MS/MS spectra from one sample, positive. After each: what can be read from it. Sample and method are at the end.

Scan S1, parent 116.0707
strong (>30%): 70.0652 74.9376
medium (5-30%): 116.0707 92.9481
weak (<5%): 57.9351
Ion formula C5H10NO2+; adduct and structure open. Possibly formed in the source. Confidence 0.99. Eluted at 0.2 min.
Assigned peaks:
70.0652: C4H8N+ loss of CH2O2
116.0707: C5H10NO2+ (precursor)

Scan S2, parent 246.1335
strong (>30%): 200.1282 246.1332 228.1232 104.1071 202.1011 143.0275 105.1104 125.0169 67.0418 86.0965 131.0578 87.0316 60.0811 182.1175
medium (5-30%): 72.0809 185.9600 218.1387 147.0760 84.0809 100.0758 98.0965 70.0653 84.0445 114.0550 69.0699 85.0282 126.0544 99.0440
Ion formula C11H20NO5+; adduct and structure open. Confidence 0.97. Eluted at 0.5 min.
Assigned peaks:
60.0811: C3H10N+
69.0699: C5H9+
70.0653: C4H8N+
72.0809: C4H10N+
84.0445: C4H6NO+
84.0809: C5H10N+
85.0282: C4H5O2+
86.0965: C5H12N+
98.0965: C6H12N+
99.0440: C5H7O2+
100.0758: C5H10NO+
104.1071: C5H14NO+
114.0550: C5H8NO2+
126.0544: C6H8NO2+
182.1175: C10H16NO2+ loss of CH2O2 + H2O
200.1282: C10H18NO3+ loss of CH2O2
218.1387: C10H20NO4+ loss of CO
228.1232: C11H18NO4+ loss of H2O
246.1332: C11H20NO5+ (precursor)

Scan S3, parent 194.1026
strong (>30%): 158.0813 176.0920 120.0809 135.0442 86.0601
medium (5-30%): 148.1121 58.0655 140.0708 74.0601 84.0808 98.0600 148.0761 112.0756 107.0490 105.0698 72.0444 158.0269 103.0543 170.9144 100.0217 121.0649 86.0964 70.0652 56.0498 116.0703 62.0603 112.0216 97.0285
Ion C7H16NO5+, likely [M+H]+ of C7H15NO5; structure open. Confidence 0.90. Eluted at 0.5 min.
Structure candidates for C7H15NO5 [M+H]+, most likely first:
5-(ethylamino)oxane-2,3,4,6-tetrol, CCNC1C(O)OC(O)C(O)C1O (0.05)
2-(ethylaminooxy)-3,4,5-trihydroxypentanal, CCNOC(C=O)C(O)C(O)CO (0.04)
N-Methylglucosamine, CNC(C=O)C(O)C(O)C(O)CO (0.03)
not listed (0.88)
Assigned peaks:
56.0498: C3H6N+
58.0655: C3H8N+
62.0603: C2H8NO+
70.0652: C4H8N+
72.0444: C3H6NO+
74.0601: C3H8NO+
84.0808: C5H10N+
86.0601: C4H8NO+
86.0964: C5H12N+
97.0285: C5H5O2+ loss of C2H11NO3
98.0600: C5H8NO+ loss of C2H8O4
112.0756: C6H10NO+ loss of CH6O4
116.0703: C5H10NO2+ loss of C2H6O3
140.0708: C7H10NO2+ loss of 3 H2O
158.0813: C7H12NO3+ loss of 2 H2O
176.0920: C7H14NO4+ loss of H2O

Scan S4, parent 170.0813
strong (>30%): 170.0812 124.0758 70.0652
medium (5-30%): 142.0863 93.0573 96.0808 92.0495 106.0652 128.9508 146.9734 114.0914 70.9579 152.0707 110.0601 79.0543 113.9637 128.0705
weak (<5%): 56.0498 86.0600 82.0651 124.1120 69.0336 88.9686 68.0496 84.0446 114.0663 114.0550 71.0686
Ion formula C8H12NO3+; adduct and structure open. Confidence 0.95. Eluted at 1.0 min.
Assigned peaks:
56.0498: C3H6N+
68.0496: C4H6N+
69.0336: C4H5O+
70.0652: C4H8N+
79.0543: C6H7+ loss of C2H5NO3
82.0651: C5H8N+ loss of C3H4O3
84.0446: C4H6NO+ loss of C4H6O2
86.0600: C4H8NO+ loss of C4H4O2
92.0495: C6H6N+ loss of C2H6O3
93.0573: C6H7N+•
96.0808: C6H10N+ loss of C2H2O3
106.0652: C7H8N+ loss of CH2O2 + H2O
110.0601: C6H8NO+ loss of C2H4O2
114.0550: C5H8NO2+ loss of C3H4O
114.0914: C6H12NO+ loss of C2O2
124.0758: C7H10NO+ loss of CH2O2
128.0705: C6H10NO2+ loss of C2H2O
142.0863: C7H12NO2+ loss of CO
152.0707: C8H10NO2+ loss of H2O
170.0812: C8H12NO3+ (precursor)

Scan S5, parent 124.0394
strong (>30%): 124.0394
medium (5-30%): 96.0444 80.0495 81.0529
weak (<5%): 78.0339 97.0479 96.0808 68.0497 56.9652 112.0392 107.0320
Ion formula C6H6NO2+; adduct and structure open. Class: Pyridines and derivatives. Confidence 1.00. Eluted at 1.2 min.
Assigned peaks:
68.0497: C4H6N+ loss of C2O2
78.0339: C5H4N+ loss of CH2O2
80.0495: C5H6N+ loss of CO2
96.0444: C5H6NO+ loss of CO
124.0394: C6H6NO2+ (precursor)

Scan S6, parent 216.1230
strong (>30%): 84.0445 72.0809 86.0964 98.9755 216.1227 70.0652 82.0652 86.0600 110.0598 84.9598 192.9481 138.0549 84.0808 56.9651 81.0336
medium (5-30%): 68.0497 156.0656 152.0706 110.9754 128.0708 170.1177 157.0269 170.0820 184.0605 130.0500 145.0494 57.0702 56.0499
Ion C10H18NO4+, likely [M+H]+ of C10H17NO4; structure open. Confidence 0.81. Eluted at 1.6 min.
Assigned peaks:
56.0499: C3H6N+
57.0702: C4H9+
68.0497: C4H6N+
70.0652: C4H8N+
72.0809: C4H10N+
81.0336: C5H5O+
82.0652: C5H8N+
84.0445: C4H6NO+
84.0808: C5H10N+
86.0600: C4H8NO+
86.0964: C5H12N+
110.0598: C6H8NO+
128.0708: C6H10NO2+ loss of C4H8O2
130.0500: C5H8NO3+ loss of C5H10O
138.0549: C7H8NO2+ loss of C3H10O2
145.0494: C6H9O4+ loss of C4H9N
152.0706: C8H10NO2+ loss of C2H8O2
156.0656: C7H10NO3+ loss of C3H8O
170.0820: C8H12NO3+ loss of C2H6O
170.1177: C9H16NO2+ loss of CH2O2
216.1227: C10H18NO4+ (precursor)

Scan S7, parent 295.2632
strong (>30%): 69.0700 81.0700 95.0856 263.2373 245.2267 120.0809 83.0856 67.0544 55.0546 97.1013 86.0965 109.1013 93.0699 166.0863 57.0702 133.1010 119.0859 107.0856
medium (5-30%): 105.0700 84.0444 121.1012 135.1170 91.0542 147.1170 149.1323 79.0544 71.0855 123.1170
Unknown. Eluted at 1.8 min.

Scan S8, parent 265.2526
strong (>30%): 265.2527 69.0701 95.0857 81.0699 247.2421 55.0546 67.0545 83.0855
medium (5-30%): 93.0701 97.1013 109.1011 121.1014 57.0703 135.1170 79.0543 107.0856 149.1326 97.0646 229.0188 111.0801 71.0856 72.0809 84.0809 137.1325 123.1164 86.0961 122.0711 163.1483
Lipid FA 18:1 (C18H34O2, [M+H-H2O]+), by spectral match. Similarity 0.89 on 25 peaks. Eluted at 1.9 min.
Assigned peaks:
55.0546: C4H7+
57.0703: C4H9+
67.0545: C5H7+
69.0701: C5H9+
71.0856: C5H11+
79.0543: C6H7+
81.0699: C6H9+
83.0855: C6H11+
93.0701: C7H9+
95.0857: C7H11+
97.0646: C6H9O+
97.1013: C7H13+
107.0856: C8H11+
109.1011: C8H13+
111.0801: C7H11O+
121.1014: C9H13+
123.1164: C9H15+
135.1170: C10H15+
137.1325: C10H17+
149.1326: C11H17+
163.1483: C12H19+
247.2421: C18H31+ loss of H2O
265.2527: C18H33O+ (precursor)

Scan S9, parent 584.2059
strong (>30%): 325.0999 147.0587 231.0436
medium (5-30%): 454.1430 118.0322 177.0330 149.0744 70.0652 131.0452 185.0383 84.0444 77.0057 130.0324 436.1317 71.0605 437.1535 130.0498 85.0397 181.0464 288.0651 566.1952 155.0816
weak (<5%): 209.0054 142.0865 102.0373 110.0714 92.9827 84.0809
Ion C21H38N5O10S2+, likely [M+H]+ of C21H37N5O10S2; structure open. Confidence 0.95. Eluted at 2.1 min.
Structure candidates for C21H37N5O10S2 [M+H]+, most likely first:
CC(C)(CO)C(O)C(=O)NCCC(=O)NCCSSCC(NC(=O)CCC(N)C(=O)O)C(=O)NCC(=O)O (in silico) (0.23)
not listed (0.77)
Assigned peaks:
70.0652: C4H8N+
71.0605: C3H7N2+
77.0057: C2H5OS+
84.0444: C4H6NO+
84.0809: C5H10N+
85.0397: C3H5N2O+
102.0373: C4H8NS+
110.0714: C5H8N3+
118.0322: C4H8NOS+
130.0324: C5H8NOS+
130.0498: C5H8NO3+
131.0452: C4H7N2O3+
142.0865: C7H12NO2+
147.0587: C5H11N2OS+
149.0744: C5H13N2OS+
155.0816: C7H11N2O2+
437.1535: C16H29N4O6S2+
454.1430: C15H28N5O7S2+
566.1952: C21H36N5O9S2+ loss of H2O

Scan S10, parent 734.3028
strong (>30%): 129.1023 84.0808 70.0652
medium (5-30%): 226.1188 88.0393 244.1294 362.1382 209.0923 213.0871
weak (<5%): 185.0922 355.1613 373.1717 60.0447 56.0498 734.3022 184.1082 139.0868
Ion formula C29H48N7O13S+; adduct and structure open. Confidence 0.95. Eluted at 2.1 min.
Assigned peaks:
70.0652: C4H8N+
84.0808: C5H10N+
88.0393: C3H6NO2+
129.1023: C6H13N2O+
185.0922: C8H13N2O3+
209.0923: C10H13N2O3+
213.0871: C9H13N2O4+
226.1188: C10H16N3O3+
244.1294: C10H18N3O4+
734.3022: C29H48N7O13S+ (precursor)

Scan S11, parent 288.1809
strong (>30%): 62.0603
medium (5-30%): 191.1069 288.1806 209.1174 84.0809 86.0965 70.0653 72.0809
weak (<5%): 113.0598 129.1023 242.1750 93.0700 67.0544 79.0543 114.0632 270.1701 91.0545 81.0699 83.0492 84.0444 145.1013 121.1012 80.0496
Best ion formula, uncertain: C14H26NO5+. This ion alone may not settle the call. Confidence 0.60. Eluted at 2.2 min.
Assigned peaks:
62.0603: C2H8NO+
70.0653: C4H8N+
72.0809: C4H10N+
84.0809: C5H10N+
86.0965: C5H12N+
113.0598: C6H9O2+
191.1069: C12H15O2+ loss of C2H11NO3
209.1174: C12H17O3+ loss of C2H9NO2
242.1750: C13H24NO3+ loss of CH2O2
288.1806: C14H26NO5+ (precursor)

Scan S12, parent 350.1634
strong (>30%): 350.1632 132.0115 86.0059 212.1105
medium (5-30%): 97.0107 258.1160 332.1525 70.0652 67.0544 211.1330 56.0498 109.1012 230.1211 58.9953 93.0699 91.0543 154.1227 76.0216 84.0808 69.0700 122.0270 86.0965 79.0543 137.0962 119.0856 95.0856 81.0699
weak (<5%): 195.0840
Ion C15H28NO6S+, likely [M+H]+ of C15H27NO6S; structure open. Confidence 0.89. Eluted at 2.3 min.
Structure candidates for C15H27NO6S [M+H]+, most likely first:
O=C(CCCCCCCC1NC(C(=O)O)CS1)OCC(O)CO (in silico) (0.21)
not listed (0.79)
Assigned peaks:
56.0498: C3H6N+
58.9953: C2H3S+
67.0544: C5H7+
69.0700: C5H9+
70.0652: C4H8N+
76.0216: C2H6NS+
79.0543: C6H7+
81.0699: C6H9+
84.0808: C5H10N+
86.0059: C3H4NS+
86.0965: C5H12N+
91.0543: C7H7+
93.0699: C7H9+
95.0856: C7H11+
97.0107: C5H5S+
109.1012: C8H13+
119.0856: C9H11+
122.0270: C3H8NO2S+
132.0115: C4H6NO2S+
137.0962: C9H13O+
154.1227: C9H16NO+
211.1330: C12H19O3+
212.1105: C11H18NOS+
230.1211: C11H20NO2S+
258.1160: C12H20NO3S+ loss of C3H8O3
332.1525: C15H26NO5S+ loss of H2O
350.1632: C15H28NO6S+ (precursor)

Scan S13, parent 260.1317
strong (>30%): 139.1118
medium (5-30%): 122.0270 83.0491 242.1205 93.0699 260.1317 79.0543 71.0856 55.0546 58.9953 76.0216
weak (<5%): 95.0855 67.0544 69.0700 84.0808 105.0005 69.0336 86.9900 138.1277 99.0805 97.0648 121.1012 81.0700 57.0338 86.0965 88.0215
Best ion formula, uncertain: C12H22NO3S+. Confidence 0.80. Eluted at 2.3 min.
Assigned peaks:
55.0546: C4H7+
58.9953: C2H3S+
67.0544: C5H7+
69.0700: C5H9+
71.0856: C5H11+
76.0216: C2H6NS+
79.0543: C6H7+
83.0491: C5H7O+
93.0699: C7H9+
95.0855: C7H11+
122.0270: C3H8NO2S+
139.1118: C9H15O+
242.1205: C12H20NO2S+ loss of H2O
260.1317: C12H22NO3S+ (precursor)

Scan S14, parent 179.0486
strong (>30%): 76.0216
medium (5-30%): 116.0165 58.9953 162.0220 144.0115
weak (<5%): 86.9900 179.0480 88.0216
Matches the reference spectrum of Cys-gly. Formula C5H10N2O3S, ion [M+H]+, structure C(=O)(O)CN=C(O)C(N)CS. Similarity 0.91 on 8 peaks. Eluted at 2.3 min.
Assigned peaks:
58.9953: C2H3S+
76.0216: C2H6NS+
86.9900: C3H3OS+ loss of C2H8N2O2
116.0165: C4H6NOS+ loss of CH5NO2
144.0115: C5H6NO2S+ loss of H2O + NH3
162.0220: C5H8NO3S+ loss of NH3
179.0480: C5H11N2O3S+ (precursor)

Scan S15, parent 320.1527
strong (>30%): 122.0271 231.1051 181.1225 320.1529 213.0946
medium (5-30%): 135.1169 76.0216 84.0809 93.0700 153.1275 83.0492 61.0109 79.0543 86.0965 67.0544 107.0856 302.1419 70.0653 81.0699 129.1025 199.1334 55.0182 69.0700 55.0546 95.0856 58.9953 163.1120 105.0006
Ion C14H26NO5S+, likely [M+H]+ of C14H25NO5S; structure open. Confidence 0.97. Eluted at 2.3 min.
Structure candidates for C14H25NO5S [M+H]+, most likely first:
NC(CSC(CC=O)CCCCCCCC(=O)O)C(=O)O (in silico) (0.08)
NC(CSCCC(=O)CCCCCCCC(=O)O)C(=O)O (in silico) (0.05)
not listed (0.87)
Assigned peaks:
55.0182: C3H3O+
55.0546: C4H7+
58.9953: C2H3S+
61.0109: C2H5S+
67.0544: C5H7+
69.0700: C5H9+
70.0653: C4H8N+
76.0216: C2H6NS+
79.0543: C6H7+
81.0699: C6H9+
83.0492: C5H7O+
84.0809: C5H10N+
86.0965: C5H12N+
93.0700: C7H9+
95.0856: C7H11+
105.0006: C3H5O2S+
107.0856: C8H11+
122.0271: C3H8NO2S+
135.1169: C10H15+
153.1275: C10H17O+
163.1120: C11H15O+
181.1225: C11H17O2+
199.1334: C11H19O3+
213.0946: C11H17O2S+
231.1051: C11H19O3S+ loss of C3H7NO2
302.1419: C14H24NO4S+ loss of H2O
320.1529: C14H26NO5S+ (precursor)

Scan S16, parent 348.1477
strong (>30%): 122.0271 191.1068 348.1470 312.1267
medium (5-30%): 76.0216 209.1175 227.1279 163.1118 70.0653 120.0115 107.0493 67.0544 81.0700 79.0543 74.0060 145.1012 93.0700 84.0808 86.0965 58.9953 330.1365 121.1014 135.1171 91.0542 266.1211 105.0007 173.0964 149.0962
Ion C15H26NO6S+, likely [M+H]+ of C15H25NO6S; structure open. Confidence 0.85. Eluted at 2.3 min.
Structure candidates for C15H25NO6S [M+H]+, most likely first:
NC(CSC(C=CCCCCCCC(=O)O)CC(=O)O)C(=O)O (in silico) (0.06)
NC(CSC1CC(=O)OC1CCCCCCCC(=O)O)C(=O)O (in silico) (0.04)
not listed (0.90)
Assigned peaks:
58.9953: C2H3S+
67.0544: C5H7+
70.0653: C4H8N+
74.0060: C2H4NS+
76.0216: C2H6NS+
79.0543: C6H7+
81.0700: C6H9+
84.0808: C5H10N+
86.0965: C5H12N+
91.0542: C7H7+
93.0700: C7H9+
105.0007: C3H5O2S+
107.0493: C7H7O+
120.0115: C3H6NO2S+
121.1014: C9H13+
122.0271: C3H8NO2S+
135.1171: C10H15+
145.1012: C11H13+
149.0962: C10H13O+
163.1118: C11H15O+
173.0964: C12H13O+
191.1068: C12H15O2+
209.1175: C12H17O3+
227.1279: C12H19O4+
266.1211: C14H20NO2S+ loss of CH6O4
312.1267: C15H22NO4S+ loss of 2 H2O
330.1365: C15H24NO5S+ loss of H2O
348.1470: C15H26NO6S+ (precursor)

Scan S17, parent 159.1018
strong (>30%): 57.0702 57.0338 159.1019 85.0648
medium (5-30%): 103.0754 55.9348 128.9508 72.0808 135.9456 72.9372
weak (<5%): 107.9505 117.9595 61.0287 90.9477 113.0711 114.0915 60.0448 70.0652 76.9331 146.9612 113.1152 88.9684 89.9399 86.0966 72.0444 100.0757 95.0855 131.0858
Ion formula C8H15O3+; adduct and structure open. Confidence 0.99. Eluted at 2.3 min.
Structure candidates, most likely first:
3-oxopropyl 3-methylbutanoate, CC(C)CC(=O)OCCC=O as [M+H]+ (0.18)
3-(3-methylbutyryl)-glycerol, CC(C)CC(=O)OCC(O)CO as [M+H-H2O]+ (0.07)
pentanoic acid 2,3-dihydroxy-propyl ester, CCCCC(=O)OCC(O)CO as [M+H-H2O]+ (0.05)
not listed (0.70)
Assigned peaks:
57.0338: C3H5O+
57.0702: C4H9+
85.0648: C5H9O+ loss of C3H6O2
103.0754: C5H11O2+ loss of C3H4O
159.1019: C8H15O3+ (precursor)

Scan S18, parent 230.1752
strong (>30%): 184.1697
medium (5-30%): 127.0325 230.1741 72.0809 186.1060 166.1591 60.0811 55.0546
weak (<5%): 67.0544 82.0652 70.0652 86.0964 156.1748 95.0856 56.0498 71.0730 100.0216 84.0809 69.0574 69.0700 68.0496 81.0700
Ion C12H24NO3+, likely [M+H]+ of C12H23NO3; structure open. Confidence 0.81. Eluted at 2.3 min.
Assigned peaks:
55.0546: C4H7+
60.0811: C3H10N+
72.0809: C4H10N+
166.1591: C11H20N+ loss of CH2O2 + H2O
184.1697: C11H22NO+ loss of CH2O2
230.1741: C12H24NO3+ (precursor)

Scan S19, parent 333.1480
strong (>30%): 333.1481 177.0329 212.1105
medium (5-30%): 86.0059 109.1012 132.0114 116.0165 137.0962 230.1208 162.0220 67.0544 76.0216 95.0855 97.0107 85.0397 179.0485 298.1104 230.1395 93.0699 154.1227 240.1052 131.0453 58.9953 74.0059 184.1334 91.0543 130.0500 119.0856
Best ion formula, uncertain: C14H25N2O5S+. Confidence 0.84. Eluted at 2.4 min.
Assigned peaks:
58.9953: C2H3S+
67.0544: C5H7+
74.0059: C2H4NS+
76.0216: C2H6NS+
85.0397: C3H5N2O+
86.0059: C3H4NS+
91.0543: C7H7+
93.0699: C7H9+
95.0855: C7H11+
97.0107: C5H5S+
109.1012: C8H13+
116.0165: C4H6NOS+
119.0856: C9H11+
130.0500: C5H8NO3+
131.0453: C4H7N2O3+
132.0114: C4H6NO2S+
137.0962: C9H13O+
154.1227: C9H16NO+
162.0220: C5H8NO3S+
184.1334: C10H18NO2+
212.1105: C11H18NOS+
230.1208: C11H20NO2S+
230.1395: C11H20NO4+
240.1052: C12H18NO2S+ loss of C2H7NO3
298.1104: C14H20NO4S+ loss of H2O + NH3
333.1481: C14H25N2O5S+ (precursor)

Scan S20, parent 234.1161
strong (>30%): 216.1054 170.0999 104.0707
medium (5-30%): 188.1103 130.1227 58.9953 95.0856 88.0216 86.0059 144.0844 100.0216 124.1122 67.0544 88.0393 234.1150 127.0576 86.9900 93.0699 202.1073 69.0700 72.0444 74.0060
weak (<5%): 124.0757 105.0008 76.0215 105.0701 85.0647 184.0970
Ion C10H20NO3S+, likely [M+H]+ of C10H19NO3S; structure open. Confidence 0.98. Eluted at 2.4 min.
Structure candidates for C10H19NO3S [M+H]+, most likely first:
CCCCCC(O)C1NC(C(=O)O)CS1 (in silico) (0.16)
CCCCC(O)CC1NC(C(=O)O)CS1 (in silico) (0.03)
not listed (0.81)
Assigned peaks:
58.9953: C2H3S+
67.0544: C5H7+
69.0700: C5H9+
72.0444: C3H6NO+
74.0060: C2H4NS+
76.0215: C2H6NS+
85.0647: C5H9O+
86.0059: C3H4NS+
86.9900: C3H3OS+
88.0216: C3H6NS+
88.0393: C3H6NO2+
93.0699: C7H9+
95.0856: C7H11+
100.0216: C4H6NS+
104.0707: C4H10NO2+
105.0008: C3H5O2S+
105.0701: C8H9+
124.0757: C7H10NO+
124.1122: C8H14N+
127.0576: C7H11S+
130.1227: C7H16NO+
144.0844: C7H14NS+ loss of C3H6O3
170.0999: C9H16NS+ loss of CH2O2 + H2O
188.1103: C9H18NOS+ loss of CH2O2
216.1054: C10H18NO2S+ loss of H2O
234.1150: C10H20NO3S+ (precursor)

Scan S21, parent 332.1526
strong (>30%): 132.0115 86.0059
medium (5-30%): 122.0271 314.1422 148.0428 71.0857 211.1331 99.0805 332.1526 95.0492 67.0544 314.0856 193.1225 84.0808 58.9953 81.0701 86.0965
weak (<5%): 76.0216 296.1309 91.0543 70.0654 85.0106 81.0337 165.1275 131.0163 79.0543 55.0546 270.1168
Ion C15H26NO5S+, likely [M+H]+ of C15H25NO5S; structure open. Class: Carboxylic acids and derivatives. Confidence 0.73. Eluted at 2.4 min.
Assigned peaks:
58.9953: C2H3S+
67.0544: C5H7+
71.0857: C5H11+
76.0216: C2H6NS+
81.0701: C6H9+
84.0808: C5H10N+
86.0059: C3H4NS+
86.0965: C5H12N+
95.0492: C6H7O+
99.0805: C6H11O+
122.0271: C3H8NO2S+
132.0115: C4H6NO2S+
148.0428: C5H10NO2S+
193.1225: C12H17O2+
211.1331: C12H19O3+
296.1309: C15H22NO3S+ loss of 2 H2O
314.1422: C15H24NO4S+ loss of H2O
332.1526: C15H26NO5S+ (precursor)

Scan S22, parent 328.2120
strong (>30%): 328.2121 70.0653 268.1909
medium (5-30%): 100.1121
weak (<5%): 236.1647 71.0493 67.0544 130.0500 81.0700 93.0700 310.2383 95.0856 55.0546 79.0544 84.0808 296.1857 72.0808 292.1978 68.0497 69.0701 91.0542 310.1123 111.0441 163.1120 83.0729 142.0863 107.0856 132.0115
Best ion formula, uncertain: C17H30NO5+. Confidence 0.80. Eluted at 2.5 min.
Assigned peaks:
55.0546: C4H7+
67.0544: C5H7+
68.0497: C4H6N+
69.0701: C5H9+
70.0653: C4H8N+
71.0493: C4H7O+
72.0808: C4H10N+
79.0544: C6H7+
81.0700: C6H9+
84.0808: C5H10N+
91.0542: C7H7+
93.0700: C7H9+
95.0856: C7H11+
100.1121: C6H14N+
107.0856: C8H11+
111.0441: C6H7O2+
130.0500: C5H8NO3+
142.0863: C7H12NO2+
163.1120: C11H15O+
236.1647: C14H22NO2+ loss of C3H8O3
268.1909: C15H26NO3+ loss of C2H4O2
296.1857: C16H26NO4+ loss of CH4O
328.2121: C17H30NO5+ (precursor)

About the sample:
Source: Mus musculus
MS platform: Q Exactive
Run details: method: C8 reverse phase, positive mode, Q Exactive ddMS2; treatment: uninfected control; material: small intestine tissue; health: healthy; time: 89 days post infection; distance from anus: 10 cm; setting: ileum
Project: Mice GIMap Small-Intestine Positive
